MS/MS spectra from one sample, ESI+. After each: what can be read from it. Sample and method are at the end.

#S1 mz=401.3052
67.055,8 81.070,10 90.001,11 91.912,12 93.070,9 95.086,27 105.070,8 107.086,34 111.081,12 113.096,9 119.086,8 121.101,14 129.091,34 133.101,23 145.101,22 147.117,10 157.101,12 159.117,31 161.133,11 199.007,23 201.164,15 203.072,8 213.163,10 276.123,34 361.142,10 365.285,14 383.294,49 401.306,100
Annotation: Ion formula C26H41O3+; adduct and structure open. Likely class: Steroids and steroid derivatives. Confidence 1.00. Eluted at 205 s.
Annotated peaks: 67.055 = C5H7+ | 81.070 = C6H9+ | 93.070 = C7H9+ | 95.086 = C7H11+ | 105.070 = C8H9+ | 107.086 = C8H11+ | 111.081 = C7H11O+ | 113.096 = C7H13O+ | 119.086 = C9H11+ | 121.101 = C9H13+ | 129.091 = C7H13O2+ | 133.101 = C10H13+ | 145.101 = C11H13+ | 147.117 = C11H15+ | 157.101 = C12H13+ | 159.117 = C12H15+ | 161.133 = C12H17+ | 201.164 = C15H21+ | 213.163 = C16H21+ (loss of C10H20O3) | 365.285 = C26H37O+ (loss of 2 H2O) | 383.294 = C26H39O2+ (loss of H2O) | 401.306 = precursor

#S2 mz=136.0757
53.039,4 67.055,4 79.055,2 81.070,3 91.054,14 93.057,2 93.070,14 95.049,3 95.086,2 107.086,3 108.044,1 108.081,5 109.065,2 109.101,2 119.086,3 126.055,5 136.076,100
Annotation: Ion formula C8H10NO+; adduct and structure open. Confidence 1.00. Eluted at 207 s.
Annotated peaks: 53.039 = C4H5+ (loss of C4H5NO) | 67.055 = C5H7+ (loss of C3H3NO) | 79.055 = C6H7+ (loss of C2H3NO) | 81.070 = C6H9+ (loss of C2HNO) | 91.054 = C7H7+ (loss of CH3NO) | 93.070 = C7H9+ (loss of HNCO) | 95.049 = C6H7O+ (loss of C2H3N) | 108.044 = C6H6NO+ (loss of C2H4) | 108.081 = C7H10N+ (loss of CO) | 109.065 = C7H9O+ (loss of HCN) | 136.076 = precursor

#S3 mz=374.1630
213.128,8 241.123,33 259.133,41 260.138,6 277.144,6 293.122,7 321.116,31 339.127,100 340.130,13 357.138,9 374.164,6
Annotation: Ion formula C17H28NO6S+; adduct and structure open. Confidence 0.98. Eluted at 208 s.
Annotated peaks: 213.128 = C15H17O+ (loss of C2H11NO5S) | 241.123 = C16H17O2+ (loss of CH11NO4S) | 259.133 = C16H19O3+ (loss of CH9NO3S) | 277.144 = C16H21O4+ (loss of CH7NO2S) | 293.122 = C16H21O3S+ (loss of CH7NO3) | 321.116 = C17H21O4S+ (loss of 2 H2O + NH3) | 339.127 = C17H23O5S+ (loss of H2O + NH3) | 357.138 = C17H25O6S+ (loss of NH3) | 374.164 = precursor

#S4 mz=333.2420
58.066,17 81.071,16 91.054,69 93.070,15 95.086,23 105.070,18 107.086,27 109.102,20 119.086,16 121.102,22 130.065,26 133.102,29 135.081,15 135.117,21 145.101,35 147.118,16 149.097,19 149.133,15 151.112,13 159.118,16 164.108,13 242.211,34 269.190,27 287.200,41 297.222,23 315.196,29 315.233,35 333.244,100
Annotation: Ion formula C21H33O3+; adduct and structure open. Confidence 1.00. Eluted at 208 s.
Annotated peaks: 81.071 = C6H9+ | 91.054 = C7H7+ | 93.070 = C7H9+ | 95.086 = C7H11+ | 105.070 = C8H9+ | 107.086 = C8H11+ | 109.102 = C8H13+ | 119.086 = C9H11+ | 121.102 = C9H13+ | 133.102 = C10H13+ | 135.081 = C9H11O+ (loss of C12H22O2) | 135.117 = C10H15+ (loss of C11H18O3) | 145.101 = C11H13+ (loss of C10H20O3) | 147.118 = C11H15+ (loss of C10H18O3) | 149.097 = C10H13O+ (loss of C11H20O2) | 149.133 = C11H17+ (loss of C10H16O3) | 151.112 = C10H15O+ (loss of C11H18O2) | 159.118 = C12H15+ (loss of C9H18O3) | 269.190 = C19H25O+ (loss of C2H8O2) | 287.200 = C19H27O2+ (loss of C2H6O) | 297.222 = C21H29O+ (loss of 2 H2O) | 315.233 = C21H31O2+ (loss of H2O) | 333.244 = precursor

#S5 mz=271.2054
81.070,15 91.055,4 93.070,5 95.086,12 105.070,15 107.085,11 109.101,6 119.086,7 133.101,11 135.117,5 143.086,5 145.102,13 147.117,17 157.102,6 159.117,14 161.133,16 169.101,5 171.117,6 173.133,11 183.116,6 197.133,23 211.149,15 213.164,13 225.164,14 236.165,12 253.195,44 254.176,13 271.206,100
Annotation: Ion formula C19H27O+; adduct and structure open. Likely class: Steroids and steroid derivatives. May be an in-source fragment. Confidence 1.00. Eluted at 208 s.
Annotated peaks: 81.070 = C6H9+ (loss of C13H18O) | 91.055 = C7H7+ (loss of C12H20O) | 93.070 = C7H9+ (loss of C12H18O) | 95.086 = C7H11+ (loss of C12H16O) | 105.070 = C8H9+ (loss of C11H18O) | 107.085 = C8H11+ (loss of C11H16O) | 109.101 = C8H13+ (loss of C11H14O) | 119.086 = C9H11+ (loss of C10H16O) | 133.101 = C10H13+ (loss of C9H14O) | 135.117 = C10H15+ (loss of C9H12O) | 143.086 = C11H11+ (loss of C8H16O) | 145.102 = C11H13+ (loss of C8H14O) | 147.117 = C11H15+ (loss of C8H12O) | 157.102 = C12H13+ (loss of C7H14O) | 159.117 = C12H15+ (loss of C7H12O) | 161.133 = C12H17+ (loss of C7H10O) | 169.101 = C13H13+ (loss of C6H14O) | 171.117 = C13H15+ (loss of C6H12O) | 173.133 = C13H17+ (loss of C6H10O) | 183.116 = C14H15+ (loss of C5H12O) | 197.133 = C15H17+ (loss of C4H10O) | 211.149 = C16H19+ (loss of C3H8O) | 213.164 = C16H21+ (loss of C3H6O) | 225.164 = C17H21+ (loss of C2H6O) | 253.195 = C19H25+ (loss of H2O) | 271.206 = precursor

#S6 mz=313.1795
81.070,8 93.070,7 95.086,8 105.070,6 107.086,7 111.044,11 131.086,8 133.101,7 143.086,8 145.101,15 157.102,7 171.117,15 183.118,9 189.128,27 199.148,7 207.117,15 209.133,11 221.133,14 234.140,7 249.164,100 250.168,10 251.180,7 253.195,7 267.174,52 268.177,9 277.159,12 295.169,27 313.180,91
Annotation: Ion formula C20H25O3+; adduct and structure open. Confidence 1.00. Eluted at 209 s.
Annotated peaks: 81.070 = C6H9+ | 93.070 = C7H9+ | 95.086 = C7H11+ | 105.070 = C8H9+ | 107.086 = C8H11+ | 111.044 = C6H7O2+ | 131.086 = C10H11+ (loss of C10H14O3) | 133.101 = C10H13+ (loss of C10H12O3) | 143.086 = C11H11+ (loss of C9H14O3) | 145.101 = C11H13+ (loss of C9H12O3) | 157.102 = C12H13+ (loss of C8H12O3) | 171.117 = C13H15+ (loss of C7H10O3) | 183.118 = C14H15+ (loss of C6H10O3) | 189.128 = C13H17O+ (loss of C7H8O2) | 199.148 = C15H19+ (loss of C5H6O3) | 207.117 = C16H15+ (loss of C4H10O3) | 209.133 = C16H17+ (loss of C4H8O3) | 221.133 = C17H17+ (loss of C3H8O3) | 249.164 = C19H21+ (loss of CH2O2 + H2O) | 251.180 = C19H23+ (loss of CH2O3) | 267.174 = C19H23O+ (loss of CH2O2) | 277.159 = C20H21O+ (loss of 2 H2O) | 295.169 = C20H23O2+ (loss of H2O) | 313.180 = precursor

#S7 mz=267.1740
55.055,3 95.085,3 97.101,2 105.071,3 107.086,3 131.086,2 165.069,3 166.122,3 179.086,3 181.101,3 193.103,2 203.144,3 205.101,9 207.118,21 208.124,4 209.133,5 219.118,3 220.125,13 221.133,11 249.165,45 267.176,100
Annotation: Ion formula C19H23O+; adduct and structure open. Confidence 0.99. Eluted at 209 s.
Annotated peaks: 55.055 = C4H7+ | 95.085 = C7H11+ (loss of C12H12O) | 97.101 = C7H13+ (loss of C12H10O) | 105.071 = C8H9+ (loss of C11H14O) | 107.086 = C8H11+ (loss of C11H12O) | 131.086 = C10H11+ (loss of C9H12O) | 165.069 = C13H9+ (loss of C6H14O) | 179.086 = C14H11+ (loss of C5H12O) | 181.101 = C14H13+ (loss of C5H10O) | 203.144 = C14H19O+ (loss of C5H4) | 205.101 = C16H13+ (loss of C3H10O) | 207.118 = C16H15+ (loss of C3H8O) | 209.133 = C16H17+ (loss of C3H6O) | 219.118 = C17H15+ (loss of C2H8O) | 220.125 = C17H16+• | 221.133 = C17H17+ (loss of C2H6O) | 249.165 = C19H21+ (loss of H2O) | 267.176 = precursor

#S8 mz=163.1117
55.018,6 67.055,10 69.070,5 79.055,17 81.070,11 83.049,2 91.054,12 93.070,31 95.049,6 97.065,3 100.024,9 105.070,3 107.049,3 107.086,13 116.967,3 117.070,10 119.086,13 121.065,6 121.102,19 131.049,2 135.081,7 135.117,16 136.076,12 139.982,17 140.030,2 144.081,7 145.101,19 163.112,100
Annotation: Ion formula C11H15O+; adduct and structure open. Confidence 1.00. Eluted at 212 s.
Annotated peaks: 55.018 = C3H3O+ (loss of C8H12) | 67.055 = C5H7+ (loss of C6H8O) | 69.070 = C5H9+ (loss of C6H6O) | 79.055 = C6H7+ (loss of C5H8O) | 81.070 = C6H9+ (loss of C5H6O) | 83.049 = C5H7O+ (loss of C6H8) | 91.054 = C7H7+ (loss of C4H8O) | 93.070 = C7H9+ (loss of C4H6O) | 95.049 = C6H7O+ (loss of C5H8) | 97.065 = C6H9O+ (loss of C5H6) | 105.070 = C8H9+ (loss of C3H6O) | 107.049 = C7H7O+ (loss of C4H8) | 107.086 = C8H11+ (loss of C3H4O) | 117.070 = C9H9+ (loss of C2H6O) | 119.086 = C9H11+ (loss of C2H4O) | 121.065 = C8H9O+ (loss of C3H6) | 121.102 = C9H13+ (loss of C2H2O) | 135.081 = C9H11O+ (loss of C2H4) | 135.117 = C10H15+ (loss of CO) | 145.101 = C11H13+ (loss of H2O) | 163.112 = precursor

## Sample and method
Source: Rattus norvegicus
MS platform: Q Exactive
Preparation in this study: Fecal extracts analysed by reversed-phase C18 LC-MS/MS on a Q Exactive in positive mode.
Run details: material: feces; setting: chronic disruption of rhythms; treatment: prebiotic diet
Dataset: ONR Primary - Rat - fecal
Tags: ONR, Stool, metabolomics, sleep, GNPS
Accession: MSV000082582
